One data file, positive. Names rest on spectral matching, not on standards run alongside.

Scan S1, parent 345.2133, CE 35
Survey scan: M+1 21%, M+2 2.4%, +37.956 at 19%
55.9641 = 6.2
57.9833 = 6.3
58.0671 = 6.8
72.0812 = 77.5 "C4H10N+"
84.0448 = 8.0 "C4H6NO+"
86.0969 = 100.0 "C5H12N+"
112.8961 = 16.2
133.0610 = 11.3 "C4H9N2O3+"
146.9469 = 7.3
147.0768 = 15.8 "C5H11N2O3+ loss of C10H18N2O2"
185.1654 = 56.2 "C10H21N2O+ loss of C5H8N2O4"
213.1600 = 18.5 "C11H21N2O2+ loss of C4H8N2O3"
Interpretation: Likely formula C15H28N4O5 ([M+H]+, ion C15H29N4O5+). Likely class: Polypeptides. Confidence 0.96. tR 3.1 min.
Ranked candidates for C15H28N4O5 [M+H]+: Val-Leu-Asn, CC(C)CC(NC(=O)C(N)C(C)C)C(=O)NC(CC(N)=O)C(=O)O: 0.21 | Val-Ile-Asn, CCC(C)C(NC(=O)C(N)C(C)C)C(=O)NC(CC(N)=O)C(=O)O: 0.08 | something else: 0.71

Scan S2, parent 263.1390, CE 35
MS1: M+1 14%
70.0655 = 100.0 "C4H8N+ loss of C10H11NO3"
104.9508 = 3.7
112.8960 = 23.6
114.8933 = 11.3
116.0708 = 11.7 "C5H10NO2+ loss of C9H9NO"
120.0812 = 17.2 "C8H10N+ loss of C6H9NO3"
229.8911 = 4.4
254.7348 = 3.9
263.1400 = 9.6 "C14H19N2O3+ precursor"
Interpretation: Likely formula C14H18N2O3 ([M+H]+, ion C14H19N2O3+). Confidence 0.99. tR 3.1 min.
Ranked candidates for C14H18N2O3 [M+H]+: Prolylyphenylalanine, O=C(O)C(Cc1ccccc1)NC(=O)C1CCCN1: 0.21 | something else: 0.79

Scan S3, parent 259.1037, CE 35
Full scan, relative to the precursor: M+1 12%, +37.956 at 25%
52.0196 = 6.2
57.0338 = 9.1 "C3H5O+"
58.0181 = 6.2
62.0195 = 6.7
73.0287 = 9.4 "C3H5O2+ loss of C6H10N4O3"
110.0354 = 100.0 "C4H4N3O+ loss of C5H11NO4"
127.0620 = 63.6 "C4H7N4O+ loss of C5H8O4"
128.0460 = 99.9 "C4H6N3O2+ loss of C5H9NO3"
135.0427 = 6.8
152.9955 = 7.1
245.9762 = 7.4
Interpretation: [M+H]+ of Acadesine (C9H14N4O5); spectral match. C(O)C1OC(n2cnc(C(N)=O)c2N)C(O)C1O. tR 3.2 min.

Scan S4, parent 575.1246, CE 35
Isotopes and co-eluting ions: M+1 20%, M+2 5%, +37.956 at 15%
175.0022 = 8.3 "C5H4KN4O+"
307.0450 = 100.0
Interpretation: Composition C20H24KN8O10+; not identified further. Another ion of the same compound would help confirm this. Confidence 0.93. tR 3.4 min.

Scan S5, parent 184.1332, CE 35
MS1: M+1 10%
55.0545 = 41.0 "C4H7+ loss of C6H11NO2"
81.0702 = 62.9 "C6H9+ loss of C4H9NO2"
83.0496 = 88.6 "C5H7O+ loss of C5H11NO"
86.0353 = 45.0
91.0546 = 39.2 "C7H7+ loss of C3H11NO2"
109.0653 = 39.4 "C7H9O+ loss of C3H9NO"
110.0603 = 62.3 "C6H8NO+ loss of C4H10O"
111.0446 = 100.0 "C6H7O2+ loss of C4H11N"
121.0652 = 58.5 "C8H9O+ loss of C2H9NO"
121.1016 = 77.1 "C9H13+ loss of CH5NO2"
123.1172 = 48.4 "C9H15+ loss of CH3NO2"
149.0965 = 86.4 "C10H13O+ loss of H2O + NH3"
167.1069 = 52.9 "C10H15O2+ loss of NH3"
184.1336 = 34.2 "C10H18NO2+ precursor"
Interpretation: Composition C10H18NO2+; not identified further. Confidence 0.97. tR 5.0 min.

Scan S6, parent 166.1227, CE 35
58.0417 = 6.2
103.0549 = 30.0 "C8H7+ loss of C2H9NO"
120.0814 = 100.0 "C8H10N+ loss of C2H6O"
122.0968 = 19.7 "C8H12N+ loss of C2H4O"
166.1234 = 12.0 "C10H16NO+ precursor"
Interpretation: Composition C10H16NO+; not identified further. Confidence 1.00. tR 5.1 min.

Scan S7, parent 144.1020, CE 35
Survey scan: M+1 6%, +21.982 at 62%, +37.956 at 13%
58.0654 = 28.8 "C3H8N+ loss of C4H6O2"
58.0761 = 7.3
65.9069 = 7.2
84.0811 = 20.3 "C5H10N+ loss of C2H4O2"
144.1026 = 100.0 "C7H14NO2+ precursor"
Interpretation: Composition C7H14NO2+; not identified further. Confidence 0.99. tR 5.2 min.

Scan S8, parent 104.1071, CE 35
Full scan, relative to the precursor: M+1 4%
58.0654 = 11.4 "C3H8N+ loss of C2H6O"
60.0812 = 53.9 "C3H10N+ loss of C2H4O"
67.9067 = 4.4
80.9125 = 4.6
104.1075 = 100.0 "C5H14NO+ precursor"
Interpretation: Composition C5H14NO+; not identified further. Confidence 1.00. tR 6.1 min.

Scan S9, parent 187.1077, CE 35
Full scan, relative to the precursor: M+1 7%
70.0655 = 100.0 "C4H8N+ loss of C4H7NO3"
75.0015 = 2.2
88.0219 = 3.3
116.0710 = 2.6
187.1082 = 11.8 "C8H15N2O3+ precursor"
Interpretation: Likely formula C8H14N2O3 ([M+H]+, ion C8H15N2O3+). Likely class: Carboxylic acids and derivatives. Confidence 0.98. tR 6.1 min.
Ranked candidates for C8H14N2O3 [M+H]+: H-pro-ala-oh, CC(NC(=O)C1CCCN1)C(=O)O: 0.35 | Alanyl-proline, CC(N)C(=O)N1CCCC1C(=O)O: 0.18 | something else: 0.47

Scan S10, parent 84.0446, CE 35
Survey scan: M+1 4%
56.0498 = 65.3 "C3H6N+ loss of CO"
63.9708 = 9.4
84.0448 = 100.0 "C4H6NO+ precursor"
Interpretation: Composition C4H6NO+; not identified further. May be an in-source fragment. Confidence 0.98. tR 6.2 min.

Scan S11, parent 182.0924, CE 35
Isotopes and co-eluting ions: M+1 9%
61.0641 = 14.1
71.0584 = 14.2
73.9480 = 16.0
86.9758 = 13.8
95.0607 = 57.0 "C5H7N2+ loss of C3H5NO2"
109.0766 = 100.0 "C6H9N2+ loss of C2H3NO2"
128.8871 = 14.4
136.0873 = 63.7 "C7H10N3+ loss of CH2O2"
182.0930 = 46.8 "C8H12N3O2+ precursor"
Interpretation: Likely formula C8H11N3O2 ([M+H]+, ion C8H12N3O2+). Confidence 0.94. tR 6.3 min.
Ranked candidates for C8H11N3O2 [M+H]+: CC1NC(C(=O)O)Cc2[nH]cnc21: 0.36 | CC1(C(=O)O)Cc2nc[nH]c2CN1: 0.10 | CC1(C(=O)O)NCCc2[nH]cnc21: 0.04 | Cn1cnc2c1CC(C(=O)O)NC2: 0.03 | something else: 0.47

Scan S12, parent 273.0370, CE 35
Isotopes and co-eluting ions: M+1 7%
65.0389 = 28.4 "C5H5+"
69.0339 = 16.1 "C4H5O+"
83.0494 = 25.4 "C5H7O+ loss of C2H7O8P"
87.9526 = 15.6
93.0340 = 62.9 "C6H5O+ loss of CH9O8P"
97.0285 = 36.8 "C5H5O2+ loss of C2H9O7P"
98.9846 = 100.0 "H4O4P+ loss of C7H10O5"
104.0796 = 14.2
111.0445 = 18.8 "C6H7O2+ loss of CH7O7P"
121.0286 = 50.4 "C7H5O2+ loss of H9O7P"
139.0394 = 48.4 "C7H7O3+ loss of H7O6P"
140.9951 = 30.5 "C2H6O5P+ loss of C5H8O4"
191.0105 = 30.0 "C6H8O5P+ loss of CH6O4"
219.0057 = 41.3 "C7H8O6P+ loss of 3 H2O"
Interpretation: Likely formula C7H13O9P ([M+H]+, ion C7H14O9P+). Confidence 0.90. tR 6.3 min.
Ranked candidates: C=C(C(=O)O)C(O)C(O)C(O)COP(=O)(O)O as [M+H]+ (in silico): 0.07 | Sedoheptulose 7-phosphate, O=C(CO)C(O)C(O)C(O)C(O)COP(=O)(O)O as [M+H-H2O]+: 0.03 | something else: 0.90

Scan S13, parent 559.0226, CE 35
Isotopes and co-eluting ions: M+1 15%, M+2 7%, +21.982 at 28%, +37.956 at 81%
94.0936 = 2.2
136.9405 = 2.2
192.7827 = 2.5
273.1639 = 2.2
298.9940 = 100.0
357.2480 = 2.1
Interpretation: Composition C12H26KO18P2+; not identified further. Another ion of the same compound would help confirm this. Confidence 0.97. tR 6.4 min.

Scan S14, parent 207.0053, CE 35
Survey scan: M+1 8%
53.0390 = 69.9 "C4H5+ loss of C2H3O6P"
66.0306 = 11.2
70.8769 = 9.2
81.0339 = 93.8 "C5H5O+ loss of CH3O5P"
89.9023 = 9.5
98.9846 = 27.0 "H4O4P+ loss of C6H4O2"
99.0446 = 12.5 "C5H7O2+ loss of CHO4P"
102.9106 = 12.3
109.0289 = 100.0 "C6H5O2+ loss of H3PO4"
127.0393 = 19.2 "C6H7O3+ loss of HPO3"
160.2086 = 10.5
Interpretation: Composition C6H8O6P+; not identified further. Confidence 1.00. tR 6.4 min.

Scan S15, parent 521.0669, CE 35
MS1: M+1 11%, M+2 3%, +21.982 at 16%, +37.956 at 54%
81.0339 = 2.9
85.0288 = 9.7 "C4H5O2+"
98.9847 = 100.0 "H4O4P+"
109.0290 = 24.5 "C6H5O2+"
127.0396 = 38.6 "C6H7O3+"
145.0502 = 7.4 "C6H9O4+"
179.0114 = 2.4
196.7968 = 2.2
207.0062 = 19.7 "C6H8O6P+"
225.0171 = 14.7 "C6H10O7P+"
243.0275 = 44.8 "C6H12O8P+"
261.0378 = 6.8 "C6H14O9P+"
Interpretation: Composition C12H27O18P2+; not identified further. Likely class: Organooxygen compounds. Confidence 0.99. tR 6.4 min.

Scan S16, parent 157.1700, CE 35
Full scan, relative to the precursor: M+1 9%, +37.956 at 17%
58.0655 = 100.0 "C3H8N+ loss of C6H13N"
81.0858 = 5.3
83.0201 = 6.1
87.0673 = 6.4
140.1436 = 20.1 "C9H18N+ loss of NH3"
157.1703 = 21.7 "C9H21N2+ precursor"
Interpretation: Likely formula C9H20N2 ([M+H]+, ion C9H21N2+). Confidence 0.87. tR 11.0 min.

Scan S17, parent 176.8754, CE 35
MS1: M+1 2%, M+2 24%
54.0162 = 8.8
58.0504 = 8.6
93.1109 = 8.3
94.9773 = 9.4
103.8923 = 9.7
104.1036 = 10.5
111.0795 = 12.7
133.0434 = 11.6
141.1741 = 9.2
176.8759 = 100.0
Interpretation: No confident match or formula. tR 14.2 min.

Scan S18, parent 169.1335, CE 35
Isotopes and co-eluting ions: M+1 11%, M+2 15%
57.0702 = 16.5 "C4H9+ loss of C5H8N2O"
58.0565 = 12.4
58.0787 = 12.7
94.9300 = 50.3
96.0450 = 81.0 "C5H6NO+ loss of C4H11N"
107.9966 = 13.0
131.9444 = 12.8
140.0521 = 12.5
169.1342 = 100.0 "C9H17N2O+ precursor"
Interpretation: Composition C9H17N2O+; not identified further. Confidence 0.99. tR 19.6 min.

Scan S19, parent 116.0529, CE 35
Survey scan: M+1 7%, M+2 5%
56.0867 = 5.5
59.9906 = 100.0 "CH2NS+ loss of C4H8"
70.0654 = 14.4 "C4H8N+ loss of CH2S"
84.8656 = 5.8
88.0219 = 52.4 "C3H6NS+ loss of C2H4"
111.9416 = 5.6
Interpretation: Composition C5H10NS+; not identified further. Confidence 1.00. tR 19.7 min.

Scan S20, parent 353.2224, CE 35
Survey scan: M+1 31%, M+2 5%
69.0208 = 6.8
80.0764 = 8.0
117.0916 = 8.2 "C6H13O2+"
149.0767 = 7.1
162.1285 = 100.0 "C11H16N+ loss of C11H13NO2"
176.8759 = 17.9
190.0867 = 15.6 "C11H12NO2+ loss of C11H17N"
244.1577 = 49.2 "C15H20N2O+•"
255.1017 = 7.6
273.2630 = 7.0
Interpretation: Composition C22H29N2O2+; not identified further. Confidence 1.00. tR 19.8 min.

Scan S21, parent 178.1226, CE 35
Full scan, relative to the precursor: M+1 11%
50.0311 = 13.1
58.0653 = 36.3 "C3H8N+ loss of C8H8O"
69.0470 = 13.3
88.0219 = 67.8
91.0547 = 100.0 "C7H7+ loss of C4H9NO"
100.1043 = 14.0
119.0497 = 66.6 "C8H7O+ loss of C3H9N"
150.9914 = 13.0
178.1231 = 84.3 "C11H16NO+ precursor"
Interpretation: Composition C11H16NO+; not identified further. Confidence 1.00. tR 21.6 min.
Ranked candidates for C11H16NO [M]+: trimethyl(phenacyl)azanium, C[N+](C)(C)CC(=O)c1ccccc1: 0.52 | something else: 0.48

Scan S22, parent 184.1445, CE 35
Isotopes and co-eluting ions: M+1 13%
66.0119 = 15.1
66.0447 = 13.6
84.0812 = 74.1 "C5H10N+ loss of C4H8N2O"
96.0809 = 40.2 "C6H10N+ loss of C3H8N2O"
125.1079 = 100.0 "C7H13N2+ loss of C2H5NO"
127.8924 = 12.3
143.0967 = 13.4
149.9667 = 15.8
149.9742 = 16.7
149.9819 = 19.3
149.9970 = 13.3
150.0043 = 15.7
173.8588 = 15.3
Interpretation: Composition C9H18N3O+; not identified further. Another ion of the same compound would help confirm this. Confidence 0.97. tR 22.2 min.

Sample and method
Source: Vibrio cholerae
MS platform: Thermo Fusion Orbitrap
Sample: strain: N16961 background; material: bacterial cells; method: hilic pos
Data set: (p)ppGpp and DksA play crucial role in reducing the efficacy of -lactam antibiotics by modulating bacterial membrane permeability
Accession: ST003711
